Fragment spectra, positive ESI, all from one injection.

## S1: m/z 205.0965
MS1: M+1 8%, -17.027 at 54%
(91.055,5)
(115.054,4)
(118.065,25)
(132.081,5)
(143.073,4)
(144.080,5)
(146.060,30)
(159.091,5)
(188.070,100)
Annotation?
[M+H]+ of Tryptophan (C11H12N2O2); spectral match. NC(Cc1c[nH]c2ccccc12)C(=O)O Ambiguous: O=C(O)CNCc1c[nH]c2ccccc12 fits too. Observed at 7.9 min. CE 40.
Peaks: 188.070 C11H10NO2+ loss of NH3; 159.091 C10H11N2+ loss of CH2O2; 146.060 C9H8NO+ loss of C2H5NO; 144.080 C10H10N+ loss of CH3NO2; 132.081 C9H10N+ loss of C2H3NO2; 118.065 C8H8N+ loss of C3H5NO2; 115.054 C9H7+ loss of C2H6N2O2; 91.055 C7H7+

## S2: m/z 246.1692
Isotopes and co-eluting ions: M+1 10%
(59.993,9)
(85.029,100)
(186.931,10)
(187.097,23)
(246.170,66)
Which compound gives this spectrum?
The ion is C12H24NO4+. Class: Fatty Acyls. Confidence 0.99. Observed at 4.9 min. CE 40.
Peaks: 246.170 C12H24NO4+ (precursor); 187.097 C9H15O4+ loss of C3H9N; 85.029 C4H5O2+

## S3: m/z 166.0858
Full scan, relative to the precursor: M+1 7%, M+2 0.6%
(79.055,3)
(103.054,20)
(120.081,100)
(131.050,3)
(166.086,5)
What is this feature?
[M+H]+ of Phenylalanine (C9H11NO2); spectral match. NC(Cc1ccccc1)C(=O)O. Observed at 6.5 min. CE 40.
Peaks: 166.086 C9H12NO2+ (precursor); 131.050 C9H7O+ loss of H2O + NH3; 120.081 C8H10N+ loss of CH2O2; 103.054 C8H7+ loss of CH5NO2; 79.055 C6H7+ loss of C3H5NO2

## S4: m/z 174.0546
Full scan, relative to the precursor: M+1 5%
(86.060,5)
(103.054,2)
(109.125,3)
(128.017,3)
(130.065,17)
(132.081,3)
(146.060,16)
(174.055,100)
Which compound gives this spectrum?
The ion is C10H8NO2+. Confidence 1.00. Observed at 4.1 min. CE 40.
Peaks: 174.055 C10H8NO2+ (precursor); 146.060 C9H8NO+ loss of CO; 130.065 C9H8N+ loss of CO2; 103.054 C8H7+ loss of C2HNO2

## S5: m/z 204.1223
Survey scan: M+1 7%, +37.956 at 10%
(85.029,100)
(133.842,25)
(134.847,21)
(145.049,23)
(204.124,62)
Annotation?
The ion is C9H18NO4+. Confidence 0.97. Observed at 7.4 min. CE 40.
Peaks: 204.124 C9H18NO4+ (precursor); 85.029 C4H5O2+

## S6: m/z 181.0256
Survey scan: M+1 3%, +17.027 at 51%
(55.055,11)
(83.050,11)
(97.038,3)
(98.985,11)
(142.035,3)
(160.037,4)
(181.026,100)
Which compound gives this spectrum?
The ion is C5H10O5P+. Another ion of the same compound would help confirm this. Confidence 0.95. Observed at 3.8 min. CE 40.
Peaks: 181.026 C5H10O5P+ (precursor); 98.985 H4O4P+ loss of C5H6O; 83.050 C5H7O+ loss of H3PO4; 55.055 C4H7+

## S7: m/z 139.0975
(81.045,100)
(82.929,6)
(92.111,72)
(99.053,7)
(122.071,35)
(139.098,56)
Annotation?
The ion is C6H11N4+. Class: Diazines. Confidence 1.00. Observed at 7.1 min. CE 40.
Peaks: 139.098 C6H11N4+ (precursor); 122.071 C6H8N3+ loss of NH3; 81.045 C4H5N2+ loss of C2H6N2

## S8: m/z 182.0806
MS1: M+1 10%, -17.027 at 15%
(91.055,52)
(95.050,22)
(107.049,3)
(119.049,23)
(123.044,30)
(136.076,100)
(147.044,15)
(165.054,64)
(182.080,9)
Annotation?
Tyrosine, C9H11NO3, [M+H]+, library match (level 2). SMILES c1cc(CC(N)C(=O)O)ccc1O. Observed at 9.3 min. CE 40.
Peaks: 182.080 C9H12NO3+ (precursor); 165.054 C9H9O3+ loss of NH3; 147.044 C9H7O2+ loss of H2O + NH3; 136.076 C8H10NO+ loss of CH2O2; 123.044 C7H7O2+ loss of C2H5NO; 119.049 C8H7O+ loss of CH5NO2; 107.049 C7H7O+ loss of C2H5NO2; 95.050 C6H7O+ loss of C3H5NO2; 91.055 C7H7+ loss of C2H5NO3

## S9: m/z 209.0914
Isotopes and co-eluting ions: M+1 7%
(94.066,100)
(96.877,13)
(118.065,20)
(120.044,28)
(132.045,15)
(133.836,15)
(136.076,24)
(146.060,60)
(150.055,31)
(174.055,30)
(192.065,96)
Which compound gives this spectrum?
Neutral formula C10H12N2O3 ([M+H]+); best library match Kynurenine, SMILES Nc1ccccc1C(=O)CC(N)C(=O)O. Stereochemistry is not determined. Observed at 7.3 min. CE 40.
Peaks: 174.055 C10H8NO2+ loss of H2O + NH3; 150.055 C8H8NO2+ loss of C2H5NO; 146.060 C9H8NO+ loss of CH5NO2; 136.076 C8H10NO+ loss of C2H3NO2; 120.044 C7H6NO+ loss of C3H7NO2; 94.066 C6H8N+

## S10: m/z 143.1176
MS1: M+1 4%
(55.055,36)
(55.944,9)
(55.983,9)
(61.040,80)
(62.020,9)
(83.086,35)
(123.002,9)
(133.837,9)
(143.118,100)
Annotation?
Likely formula C7H14N2O ([M+H]+, ion C7H15N2O+). Confidence 0.91. Observed at 3.6 min. CE 40.
Peaks: 143.118 C7H15N2O+ (precursor); 83.086 C6H11+ loss of CH4N2O; 55.055 C4H7+ loss of C3H8N2O
Ranked candidates for C7H14N2O [M+H]+: 0.38 cyclohexylurea, NC(=O)NC1CCCCC1; 0.62 none of these

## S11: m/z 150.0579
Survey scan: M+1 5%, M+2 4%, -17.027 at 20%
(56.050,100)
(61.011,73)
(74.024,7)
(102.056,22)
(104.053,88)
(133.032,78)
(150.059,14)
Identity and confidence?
[M+H]+ of Methionine (C5H11NO2S); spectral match. CSCCC(N)C(=O)O Stereochemistry is not determined. Observed at 7.9 min. CE 40.
Peaks: 150.059 C5H12NO2S+ (precursor); 133.032 C5H9O2S+ loss of NH3; 104.053 C4H10NS+ loss of CH2O2; 102.056 C4H8NO2+ loss of CH4S; 61.011 C2H5S+ loss of C3H7NO2; 56.050 C3H6N+ loss of C2H6O2S

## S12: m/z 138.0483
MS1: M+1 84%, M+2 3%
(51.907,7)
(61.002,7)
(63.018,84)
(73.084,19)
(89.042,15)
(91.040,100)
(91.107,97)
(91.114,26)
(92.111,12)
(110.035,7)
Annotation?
Unassigned. Observed at 7.9 min. CE 40.

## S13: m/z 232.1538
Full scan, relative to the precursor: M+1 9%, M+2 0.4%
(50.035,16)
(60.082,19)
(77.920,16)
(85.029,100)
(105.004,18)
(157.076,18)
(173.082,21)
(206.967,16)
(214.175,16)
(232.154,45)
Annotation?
acylcarnitine; CAR 4:0; C11H21NO4; [M+H]+. Branching and the place of the chain on the backbone are not determined. Observed at 5.4 min. CE 40.
Peaks: 232.154 C11H22NO4+ (precursor); 173.082 C8H13O4+ loss of C3H9N; 85.029 C4H5O2+; 60.082 C3H10N+

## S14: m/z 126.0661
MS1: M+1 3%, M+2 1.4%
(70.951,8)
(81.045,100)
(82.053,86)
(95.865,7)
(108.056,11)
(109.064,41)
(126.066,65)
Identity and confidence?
The ion is C5H8N3O+. Confidence 1.00. Observed at 4.8 min. CE 40.
Peaks: 126.066 C5H8N3O+ (precursor); 109.064 C5H7N3+•; 108.056 C5H6N3+ loss of H2O; 81.045 C4H5N2+ loss of CH3NO

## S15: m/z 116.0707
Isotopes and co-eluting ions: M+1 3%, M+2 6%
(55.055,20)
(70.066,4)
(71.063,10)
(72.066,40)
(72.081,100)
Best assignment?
The ion is C5H10NO2+. Confidence 1.00. Observed at 9.0 min. CE 40.
Peaks: 72.081 C4H10N+ loss of CO2; 70.066 C4H8N+ loss of CH2O2; 55.055 C4H7+ loss of CH3NO2

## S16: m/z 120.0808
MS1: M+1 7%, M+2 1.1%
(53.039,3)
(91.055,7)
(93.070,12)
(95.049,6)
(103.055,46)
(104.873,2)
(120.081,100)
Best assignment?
The ion is C8H10N+. Possibly formed in the source. Confidence 1.00. Observed at 6.6 min. CE 40.
Peaks: 120.081 C8H10N+ (precursor); 103.055 C8H7+ loss of NH3; 93.070 C7H9+ loss of HCN; 91.055 C7H7+ loss of CH3N; 53.039 C4H5+ loss of C4H5N

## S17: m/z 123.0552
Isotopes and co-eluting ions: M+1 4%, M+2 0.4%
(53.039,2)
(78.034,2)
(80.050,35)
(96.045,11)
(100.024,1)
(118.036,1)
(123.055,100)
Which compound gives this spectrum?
Level 2: Nicotinamide | C6H6N2O | [M+H]+ | NC(=O)c1cccnc1 Ambiguous: Isonicotinamide (NC(=O)c1ccncc1) fits too. Observed at 4.3 min. CE 40.
Peaks: 123.055 C6H7N2O+ (precursor); 96.045 C5H6NO+ loss of HCN; 80.050 C5H6N+ loss of HNCO; 78.034 C5H4N+ loss of CH3NO; 53.039 C4H5+ loss of C2H2N2O

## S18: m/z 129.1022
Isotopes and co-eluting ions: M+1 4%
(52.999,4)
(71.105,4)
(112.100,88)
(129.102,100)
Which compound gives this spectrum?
The ion is C6H13N2O+. Confidence 0.94. Observed at 8.6 min. CE 40.

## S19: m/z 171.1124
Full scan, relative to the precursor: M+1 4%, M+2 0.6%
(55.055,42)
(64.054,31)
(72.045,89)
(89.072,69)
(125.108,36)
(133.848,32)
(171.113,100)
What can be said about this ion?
The ion is C8H15N2O2+. Confidence 0.99. Observed at 3.7 min. CE 40.
Peaks: 171.113 C8H15N2O2+ (precursor); 125.108 C7H13N2+ loss of CH2O2; 89.072 C3H9N2O+ loss of C5H6O; 72.045 C3H6NO+ loss of C5H9NO; 55.055 C4H7+

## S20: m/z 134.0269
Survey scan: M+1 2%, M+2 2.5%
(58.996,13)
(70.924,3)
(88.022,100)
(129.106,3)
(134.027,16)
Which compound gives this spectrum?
Likely formula C4H7NO2S ([M+H]+, ion C4H8NO2S+). Confidence 0.86. Observed at 5.8 min. CE 40.
Peaks: 134.027 C4H8NO2S+ (precursor); 88.022 C3H6NS+ loss of CH2O2; 58.996 C2H3S+ loss of C2H5NO2
Ranked candidates for C4H7NO2S [M+H]+: 0.38 Thiazolidine-4-carboxylic acid, O=C(O)C1CSCN1; 0.07 1,3-thiazolidine-2-carboxylic acid, O=C(O)C1NCCS1; 0.55 none of these

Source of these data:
Instrument: Thermo Q Exactive Orbitrap
Sample: material: DMEM with 10% fetal bovine serum; run type: medium control; treatment: untreated; group: NT; chromatography: HILIC; SeQuant ZIC-pHILIC 5um polymer, 150x2.1mm
Title: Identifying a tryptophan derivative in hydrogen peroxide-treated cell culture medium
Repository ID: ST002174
